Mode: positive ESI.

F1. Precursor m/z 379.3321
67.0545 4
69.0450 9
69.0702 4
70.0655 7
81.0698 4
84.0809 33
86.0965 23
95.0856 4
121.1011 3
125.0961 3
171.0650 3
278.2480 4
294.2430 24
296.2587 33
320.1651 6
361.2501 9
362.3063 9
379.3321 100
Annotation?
Composition C23H43N2O2+; not identified further. (p = 0.97). It comes off at 4.1 min.
Annotated peaks: 67.0545 C5H7+; 69.0450 C3H5N2+; 69.0702 C5H9+; 70.0655 C4H8N+; 81.0698 C6H9+; 84.0809 C5H10N+; 86.0965 C5H12N+; 95.0856 C7H11+; 125.0961 C8H13O+; 278.2480 C18H32NO+; 294.2430 C18H32NO2+; 296.2587 C18H34NO2+; 362.3063 C23H40NO2+; 379.3321 C23H43N2O2+ (precursor)

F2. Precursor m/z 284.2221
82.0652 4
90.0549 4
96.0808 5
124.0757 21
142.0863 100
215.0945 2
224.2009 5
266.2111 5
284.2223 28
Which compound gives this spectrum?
Composition C16H30NO3+; not identified further. (p = 0.99). It comes off at 4.1 min.
Annotated peaks: 90.0549 C3H8NO2+; 96.0808 C6H10N+; 124.0757 C7H10NO+; 142.0863 C7H12NO2+; 224.2009 C14H26NO+; 266.2111 C16H28NO2+; 284.2223 C16H30NO3+ (precursor)

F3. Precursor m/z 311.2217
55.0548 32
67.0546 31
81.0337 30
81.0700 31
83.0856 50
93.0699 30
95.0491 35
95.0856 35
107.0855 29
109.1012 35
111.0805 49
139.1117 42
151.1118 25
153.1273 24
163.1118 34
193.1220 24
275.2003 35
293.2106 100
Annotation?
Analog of FA 18:3;O; mass difference +15.9949, +O. Likely C18H30O4, observed as [M+H]+. The formula is firmer than the structure. It comes off at 4.1 min.
Annotated peaks: 55.0548 C4H7+; 67.0546 C5H7+; 81.0337 C5H5O+; 81.0700 C6H9+; 83.0856 C6H11+; 93.0699 C7H9+; 95.0491 C6H7O+; 95.0856 C7H11+; 107.0855 C8H11+; 109.1012 C8H13+; 111.0805 C7H11O+; 139.1117 C9H15O+; 151.1118 C10H15O+; 163.1118 C11H15O+; 275.2003 C18H27O2+; 293.2106 C18H29O3+

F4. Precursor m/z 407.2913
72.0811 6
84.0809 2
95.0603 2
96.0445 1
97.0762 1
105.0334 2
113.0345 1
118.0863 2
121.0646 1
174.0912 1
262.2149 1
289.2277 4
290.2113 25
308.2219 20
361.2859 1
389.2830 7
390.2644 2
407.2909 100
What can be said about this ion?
Best ion formula, uncertain: C23H39N2O4+. (p = 0.55). It comes off at 4.2 min.
Annotated peaks: 72.0811 C4H10N+; 84.0809 C5H10N+; 95.0603 C5H7N2+; 96.0445 C5H6NO+; 97.0762 C5H9N2+; 105.0334 C7H5O+; 113.0345 C4H5N2O2+; 118.0863 C5H12NO2+; 121.0646 C8H9O+; 174.0912 C11H12NO+; 289.2277 C18H29N2O+; 290.2113 C18H28NO2+; 308.2219 C18H30NO3+; 361.2859 C22H37N2O2+; 390.2644 C23H36NO4+; 407.2909 C23H39N2O4+ (precursor)

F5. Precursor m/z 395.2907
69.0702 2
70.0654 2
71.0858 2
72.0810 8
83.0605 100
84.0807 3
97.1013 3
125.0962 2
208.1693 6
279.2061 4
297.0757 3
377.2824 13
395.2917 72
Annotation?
C22H39N2O4+; most likely C22H38N2O4 as [M+H]+. No structure assigned. (p = 0.82). It comes off at 4.2 min.
Annotated peaks: 72.0810 C4H10N+; 83.0605 C4H7N2+; 208.1693 C13H22NO+; 395.2917 C22H39N2O4+ (precursor)

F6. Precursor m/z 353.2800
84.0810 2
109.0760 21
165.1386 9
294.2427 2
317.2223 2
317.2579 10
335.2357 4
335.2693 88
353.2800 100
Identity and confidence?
Composition C20H37N2O3+; not identified further. (p = 1.00). It comes off at 4.2 min.
Annotated peaks: 109.0760 C6H9N2+; 165.1386 C10H17N2+; 317.2579 C20H33N2O+; 335.2693 C20H35N2O2+; 353.2800 C20H37N2O3+ (precursor)

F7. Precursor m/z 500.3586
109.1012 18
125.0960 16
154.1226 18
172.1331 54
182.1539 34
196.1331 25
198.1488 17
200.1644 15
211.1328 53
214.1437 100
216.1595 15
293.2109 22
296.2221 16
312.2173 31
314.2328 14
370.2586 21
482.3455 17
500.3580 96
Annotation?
Best ion formula, uncertain: C27H50NO7+. (p = 0.74). It comes off at 4.3 min.
Annotated peaks: 109.1012 C8H13+; 125.0960 C8H13O+; 154.1226 C9H16NO+; 172.1331 C9H18NO2+; 182.1539 C11H20NO+; 196.1331 C11H18NO2+; 198.1488 C11H20NO2+; 200.1644 C11H22NO2+; 211.1328 C12H19O3+; 214.1437 C11H20NO3+; 216.1595 C11H22NO3+; 293.2109 C18H29O3+; 296.2221 C17H30NO3+; 312.2173 C17H30NO4+; 314.2328 C17H32NO4+; 370.2586 C20H36NO5+; 500.3580 C27H50NO7+ (precursor)

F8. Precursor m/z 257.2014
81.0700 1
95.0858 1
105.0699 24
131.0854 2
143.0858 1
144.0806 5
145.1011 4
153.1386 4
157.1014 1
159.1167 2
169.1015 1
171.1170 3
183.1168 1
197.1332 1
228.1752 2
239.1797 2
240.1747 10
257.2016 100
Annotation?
C17H25N2+; most likely C17H24N2 as [M+H]+. No structure assigned. (p = 0.95). It comes off at 4.3 min.
Ranked candidates for C17H24N2 [M+H]+: Cc1ccccc1C1N2CC3(C)CN1CC(C)(C2)C3 (0.30); Cc1ccc(C2N3CC4(C)CN2CC(C)(C3)C4)cc1 (0.19); Cc1cccc(C2N3CC4(C)CN2CC(C)(C3)C4)c1 (0.05); none of these (0.46)
Annotated peaks: 81.0700 C6H9+; 95.0858 C7H11+; 105.0699 C8H9+; 131.0854 C10H11+; 143.0858 C11H11+; 144.0806 C10H10N+; 145.1011 C11H13+; 153.1386 C9H17N2+; 157.1014 C12H13+; 159.1167 C12H15+; 169.1015 C13H13+; 171.1170 C13H15+; 183.1168 C14H15+; 197.1332 C15H17+; 228.1752 C16H22N+; 240.1747 C17H22N+; 257.2016 C17H25N2+ (precursor)

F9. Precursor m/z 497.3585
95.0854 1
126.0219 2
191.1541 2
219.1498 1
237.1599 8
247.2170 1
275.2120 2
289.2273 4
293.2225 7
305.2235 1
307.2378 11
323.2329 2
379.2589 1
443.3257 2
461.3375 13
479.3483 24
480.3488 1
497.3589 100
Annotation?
Best ion formula, uncertain: C27H49N2O6+. (p = 0.77). It comes off at 4.3 min.
Annotated peaks: 191.1541 C12H19N2+; 219.1498 C13H19N2O+; 237.1599 C13H21N2O2+; 247.2170 C16H27N2+; 275.2120 C17H27N2O+; 289.2273 C18H29N2O+; 293.2225 C17H29N2O2+; 307.2378 C18H31N2O2+; 323.2329 C18H31N2O3+; 443.3257 C27H43N2O3+; 461.3375 C27H45N2O4+; 479.3483 C27H47N2O5+; 497.3589 C27H49N2O6+ (precursor)

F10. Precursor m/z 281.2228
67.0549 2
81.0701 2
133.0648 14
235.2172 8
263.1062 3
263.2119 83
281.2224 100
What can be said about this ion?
C16H29N2O2+; most likely C16H28N2O2 as [M+H]+. No structure assigned. (p = 0.90). It comes off at 4.3 min.
Annotated peaks: 133.0648 C9H9O+; 235.2172 C15H27N2+; 263.2119 C16H27N2O+; 281.2224 C16H29N2O2+ (precursor)

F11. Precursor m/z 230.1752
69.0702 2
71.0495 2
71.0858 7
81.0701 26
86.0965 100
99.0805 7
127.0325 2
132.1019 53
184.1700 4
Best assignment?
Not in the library, but it fragments like Leu-C7:0 (CCCCCCC(=O)NC(CC(C)C)C(=O)O) offset by -14.0157 = -CH2. Likely C12H23NO3, observed as [M+H]+. Probably one CH2 fewer (demethylated form or lower homolog); the site is not known. Treat the relationship as a lead only. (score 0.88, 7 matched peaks). It comes off at 4.3 min.
Annotated peaks: 69.0702 C5H9+; 71.0858 C5H11+; 81.0701 C6H9+; 86.0965 C5H12N+; 99.0805 C6H11O+; 132.1019 C6H14NO2+; 184.1700 C11H22NO+

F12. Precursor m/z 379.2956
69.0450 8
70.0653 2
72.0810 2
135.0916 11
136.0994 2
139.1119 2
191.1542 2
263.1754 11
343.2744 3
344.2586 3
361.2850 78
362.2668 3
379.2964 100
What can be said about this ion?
Composition C22H39N2O3+; not identified further. (p = 0.99). It comes off at 4.4 min.
Annotated peaks: 69.0450 C3H5N2+; 135.0916 C8H11N2+; 263.1754 C15H23N2O2+; 344.2586 C22H34NO2+; 361.2850 C22H37N2O2+; 379.2964 C22H39N2O3+ (precursor)

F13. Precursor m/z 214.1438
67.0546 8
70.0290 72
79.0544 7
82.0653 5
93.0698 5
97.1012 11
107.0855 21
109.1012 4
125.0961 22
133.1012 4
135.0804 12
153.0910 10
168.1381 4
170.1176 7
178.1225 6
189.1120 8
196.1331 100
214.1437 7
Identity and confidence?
Composition C11H20NO3+; not identified further. (p = 1.00). It comes off at 4.4 min.
Annotated peaks: 67.0546 C5H7+; 70.0290 C3H4NO+; 79.0544 C6H7+; 82.0653 C5H8N+; 93.0698 C7H9+; 97.1012 C7H13+; 107.0855 C8H11+; 109.1012 C8H13+; 125.0961 C8H13O+; 133.1012 C10H13+; 135.0804 C9H11O+; 153.0910 C9H13O2+; 168.1381 C10H18NO+; 170.1176 C9H16NO2+; 178.1225 C11H16NO+; 196.1331 C11H18NO2+; 214.1437 C11H20NO3+ (precursor)

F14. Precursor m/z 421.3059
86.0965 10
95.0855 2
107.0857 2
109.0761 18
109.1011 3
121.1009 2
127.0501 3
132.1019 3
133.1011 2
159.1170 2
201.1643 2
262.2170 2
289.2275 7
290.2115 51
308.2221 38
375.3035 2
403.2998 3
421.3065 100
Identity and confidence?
C24H41N2O4+; most likely C24H40N2O4 as [M+H]+. No structure assigned. Class: Carboxylic acids and derivatives. (p = 0.82). It comes off at 4.4 min.
Annotated peaks: 86.0965 C5H12N+; 95.0855 C7H11+; 107.0857 C8H11+; 109.0761 C6H9N2+; 109.1011 C8H13+; 127.0501 C5H7N2O2+; 132.1019 C6H14NO2+; 159.1170 C12H15+; 201.1643 C15H21+; 262.2170 C17H28NO+; 289.2275 C18H29N2O+; 290.2115 C18H28NO2+; 308.2221 C18H30NO3+; 421.3065 C24H41N2O4+ (precursor)

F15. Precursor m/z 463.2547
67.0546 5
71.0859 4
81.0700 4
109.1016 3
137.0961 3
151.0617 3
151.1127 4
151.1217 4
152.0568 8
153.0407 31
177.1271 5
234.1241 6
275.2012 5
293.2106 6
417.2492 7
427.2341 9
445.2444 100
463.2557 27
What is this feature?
Composition C23H35N4O6+; not identified further. (p = 0.91). It comes off at 4.5 min.
Annotated peaks: 67.0546 C5H7+; 71.0859 C5H11+; 81.0700 C6H9+; 153.0407 C5H5N4O2+; 177.1271 C12H17O+; 234.1241 C12H16N3O2+; 275.2012 C18H27O2+; 293.2106 C18H29O3+; 417.2492 C22H33N4O4+; 427.2341 C23H31N4O4+; 445.2444 C23H33N4O5+; 463.2557 C23H35N4O6+ (precursor)

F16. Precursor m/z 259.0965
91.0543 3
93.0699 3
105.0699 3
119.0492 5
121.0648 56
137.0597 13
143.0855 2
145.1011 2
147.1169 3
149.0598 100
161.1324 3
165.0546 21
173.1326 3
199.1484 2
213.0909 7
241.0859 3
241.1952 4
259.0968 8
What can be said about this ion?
Composition C15H15O4+; not identified further. Class: Stilbenes. (p = 1.00). It comes off at 4.5 min.
Annotated peaks: 119.0492 C8H7O+; 121.0648 C8H9O+; 137.0597 C8H9O2+; 149.0598 C9H9O2+; 165.0546 C9H9O3+; 213.0909 C14H13O2+; 259.0968 C15H15O4+ (precursor)

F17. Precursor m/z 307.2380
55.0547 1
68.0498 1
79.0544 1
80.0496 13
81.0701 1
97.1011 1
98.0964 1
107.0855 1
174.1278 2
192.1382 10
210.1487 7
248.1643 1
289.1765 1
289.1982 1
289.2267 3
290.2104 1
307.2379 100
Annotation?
Composition C18H31N2O2+; not identified further. (p = 0.93). It comes off at 4.5 min.
Annotated peaks: 55.0547 C4H7+; 68.0498 C4H6N+; 79.0544 C6H7+; 80.0496 C5H6N+; 81.0701 C6H9+; 97.1011 C7H13+; 98.0964 C6H12N+; 107.0855 C8H11+; 174.1278 C12H16N+; 192.1382 C12H18NO+; 210.1487 C12H20NO2+; 248.1643 C15H22NO2+; 289.2267 C18H29N2O+; 307.2379 C18H31N2O2+ (precursor)

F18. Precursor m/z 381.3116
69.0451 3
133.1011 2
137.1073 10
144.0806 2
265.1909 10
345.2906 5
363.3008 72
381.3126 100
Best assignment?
Composition C22H41N2O3+; not identified further. (p = 0.98). It comes off at 4.5 min.
Annotated peaks: 137.1073 C8H13N2+; 265.1909 C15H25N2O2+; 345.2906 C22H37N2O+; 363.3008 C22H39N2O2+; 381.3126 C22H41N2O3+ (precursor)

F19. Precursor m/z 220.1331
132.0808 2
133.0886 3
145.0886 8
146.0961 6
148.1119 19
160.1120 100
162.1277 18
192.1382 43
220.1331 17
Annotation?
Composition C13H18NO2+; not identified further. (p = 0.95). It comes off at 4.5 min.
Annotated peaks: 146.0961 C10H12N+; 148.1119 C10H14N+; 160.1120 C11H14N+; 162.1277 C11H16N+; 192.1382 C12H18NO+; 220.1331 C13H18NO2+ (precursor)

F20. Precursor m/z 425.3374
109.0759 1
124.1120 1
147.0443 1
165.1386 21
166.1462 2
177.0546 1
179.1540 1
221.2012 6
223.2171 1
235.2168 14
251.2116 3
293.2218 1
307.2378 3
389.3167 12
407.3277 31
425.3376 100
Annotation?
C24H45N2O4+; most likely C24H44N2O4 as [M+H]+. No structure assigned. (p = 0.73). It comes off at 4.6 min.
Annotated peaks: 165.1386 C10H17N2+; 221.2012 C14H25N2+; 235.2168 C15H27N2+; 251.2116 C15H27N2O+; 307.2378 C18H31N2O2+; 389.3167 C24H41N2O2+; 407.3277 C24H43N2O3+; 425.3376 C24H45N2O4+ (precursor)

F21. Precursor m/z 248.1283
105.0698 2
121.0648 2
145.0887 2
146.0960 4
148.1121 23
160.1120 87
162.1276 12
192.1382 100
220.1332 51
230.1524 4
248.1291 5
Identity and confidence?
Composition C14H18NO3+; not identified further. (p = 1.00). It comes off at 4.6 min.
Ranked candidates for C14H19NO4 [M+H-H2O]+: N-(2,6-Dimethylphenyl)-N-(methoxyacetyl) alanine, COCC(=O)N(c1c(C)cccc1C)C(C)C(=O)O (0.30); none of these (0.70)
Annotated peaks: 146.0960 C10H12N+; 148.1121 C10H14N+; 160.1120 C11H14N+; 162.1276 C11H16N+; 192.1382 C12H18NO+; 220.1332 C13H18NO2+; 248.1291 C14H18NO3+ (precursor)

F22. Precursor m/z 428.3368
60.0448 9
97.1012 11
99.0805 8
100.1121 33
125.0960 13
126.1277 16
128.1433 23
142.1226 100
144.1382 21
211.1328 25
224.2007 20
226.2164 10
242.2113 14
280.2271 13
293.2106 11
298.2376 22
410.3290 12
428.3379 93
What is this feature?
Best ion formula, uncertain: C24H46NO5+. (p = 0.76). It comes off at 4.6 min.
Annotated peaks: 60.0448 C2H6NO+; 97.1012 C7H13+; 99.0805 C6H11O+; 100.1121 C6H14N+; 125.0960 C8H13O+; 126.1277 C8H16N+; 128.1433 C8H18N+; 142.1226 C8H16NO+; 144.1382 C8H18NO+; 211.1328 C12H19O3+; 224.2007 C14H26NO+; 226.2164 C14H28NO+; 242.2113 C14H28NO2+; 280.2271 C17H30NO2+; 298.2376 C17H32NO3+; 428.3379 C24H46NO5+ (precursor)

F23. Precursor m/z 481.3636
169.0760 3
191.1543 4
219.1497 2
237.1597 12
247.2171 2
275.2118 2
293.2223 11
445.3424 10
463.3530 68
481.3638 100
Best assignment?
Composition C27H49N2O5+; not identified further. Class: Fatty Acyls. (p = 0.98). It comes off at 4.6 min.
Annotated peaks: 191.1543 C12H19N2+; 237.1597 C13H21N2O2+; 293.2223 C17H29N2O2+; 445.3424 C27H45N2O3+; 463.3530 C27H47N2O4+; 481.3638 C27H49N2O5+ (precursor)

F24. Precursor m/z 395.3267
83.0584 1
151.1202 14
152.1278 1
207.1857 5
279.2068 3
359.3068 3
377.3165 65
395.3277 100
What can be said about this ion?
Composition C23H43N2O3+; not identified further. (p = 0.96). It comes off at 4.6 min.
Annotated peaks: 207.1857 C13H23N2+; 279.2068 C16H27N2O2+; 359.3068 C23H39N2O+; 377.3165 C23H41N2O2+; 395.3277 C23H43N2O3+ (precursor)

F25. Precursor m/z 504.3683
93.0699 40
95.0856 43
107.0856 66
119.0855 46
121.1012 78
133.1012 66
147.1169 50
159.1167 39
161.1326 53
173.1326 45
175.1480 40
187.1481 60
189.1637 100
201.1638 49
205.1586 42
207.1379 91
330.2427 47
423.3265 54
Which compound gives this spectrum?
C30H50NO5+; most likely C30H49NO5 as [M+H]+. No structure assigned. (p = 0.82). It comes off at 4.6 min.
Annotated peaks: 93.0699 C7H9+; 95.0856 C7H11+; 107.0856 C8H11+; 119.0855 C9H11+; 133.1012 C10H13+; 147.1169 C11H15+; 159.1167 C12H15+; 161.1326 C12H17+; 173.1326 C13H17+; 175.1480 C13H19+; 187.1481 C14H19+; 189.1637 C14H21+; 201.1638 C15H21+; 205.1586 C14H21O+; 207.1379 C13H19O2+; 330.2427 C21H32NO2+; 423.3265 C29H43O2+

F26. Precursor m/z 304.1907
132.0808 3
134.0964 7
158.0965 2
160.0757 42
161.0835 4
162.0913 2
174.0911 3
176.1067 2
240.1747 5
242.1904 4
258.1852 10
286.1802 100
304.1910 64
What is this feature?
Composition C18H26NO3+; not identified further. (p = 0.99). It comes off at 4.7 min.
Annotated peaks: 134.0964 C9H12N+; 160.0757 C10H10NO+; 240.1747 C17H22N+; 258.1852 C17H24NO+; 286.1802 C18H24NO2+; 304.1910 C18H26NO3+ (precursor)

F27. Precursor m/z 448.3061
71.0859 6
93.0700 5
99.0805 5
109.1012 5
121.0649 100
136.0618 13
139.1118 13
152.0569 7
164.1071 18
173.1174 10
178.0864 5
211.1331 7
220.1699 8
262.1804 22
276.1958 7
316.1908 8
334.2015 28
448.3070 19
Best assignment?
Composition C26H42NO5+; not identified further. (p = 0.94). It comes off at 4.7 min.
Annotated peaks: 71.0859 C5H11+; 93.0700 C7H9+; 99.0805 C6H11O+; 109.1012 C8H13+; 121.0649 C8H9O+; 139.1118 C9H15O+; 164.1071 C10H14NO+; 173.1174 C9H17O3+; 178.0864 C10H12NO2+; 211.1331 C12H19O3+; 220.1699 C14H22NO+; 262.1804 C16H24NO2+; 276.1958 C17H26NO2+; 316.1908 C19H26NO3+; 334.2015 C19H28NO4+; 448.3070 C26H42NO5+ (precursor)

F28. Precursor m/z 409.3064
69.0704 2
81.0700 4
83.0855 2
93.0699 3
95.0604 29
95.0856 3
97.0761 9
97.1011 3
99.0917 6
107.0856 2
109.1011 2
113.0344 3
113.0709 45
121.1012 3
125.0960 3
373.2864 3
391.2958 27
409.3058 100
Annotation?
C23H41N2O4+; most likely C23H40N2O4 as [M+H]+. No structure assigned. (p = 0.82). It comes off at 4.7 min.
Annotated peaks: 69.0704 C5H9+; 81.0700 C6H9+; 83.0855 C6H11+; 93.0699 C7H9+; 95.0604 C5H7N2+; 95.0856 C7H11+; 97.0761 C5H9N2+; 97.1011 C7H13+; 99.0917 C5H11N2+; 107.0856 C8H11+; 109.1011 C8H13+; 113.0344 C4H5N2O2+; 113.0709 C5H9N2O+; 125.0960 C8H13O+; 391.2958 C23H39N2O3+; 409.3058 C23H41N2O4+ (precursor)

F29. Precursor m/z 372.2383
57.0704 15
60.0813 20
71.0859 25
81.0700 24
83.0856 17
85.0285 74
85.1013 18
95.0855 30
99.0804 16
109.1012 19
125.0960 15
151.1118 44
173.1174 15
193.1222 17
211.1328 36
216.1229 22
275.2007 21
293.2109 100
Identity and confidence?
Fragments are those of a acylcarnitine. Mass fits CAR 12:2;O2, C19H33NO6, as [M+H]+. The places of the oxygens and of any double bond are not determined. It comes off at 4.7 min.
Annotated peaks: 57.0704 C4H9+; 60.0813 C3H10N+; 71.0859 C5H11+; 81.0700 C6H9+; 83.0856 C6H11+; 85.0285 C4H5O2+; 85.1013 C6H13+; 95.0855 C7H11+; 99.0804 C6H11O+; 109.1012 C8H13+; 125.0960 C8H13O+; 151.1118 C10H15O+; 173.1174 C9H17O3+; 193.1222 C12H17O2+; 211.1328 C12H19O3+; 216.1229 C10H18NO4+; 275.2007 C18H27O2+; 293.2109 C18H29O3+

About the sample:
Source given for the study: environmental samples
Mass spectrometer: Q Exactive
Study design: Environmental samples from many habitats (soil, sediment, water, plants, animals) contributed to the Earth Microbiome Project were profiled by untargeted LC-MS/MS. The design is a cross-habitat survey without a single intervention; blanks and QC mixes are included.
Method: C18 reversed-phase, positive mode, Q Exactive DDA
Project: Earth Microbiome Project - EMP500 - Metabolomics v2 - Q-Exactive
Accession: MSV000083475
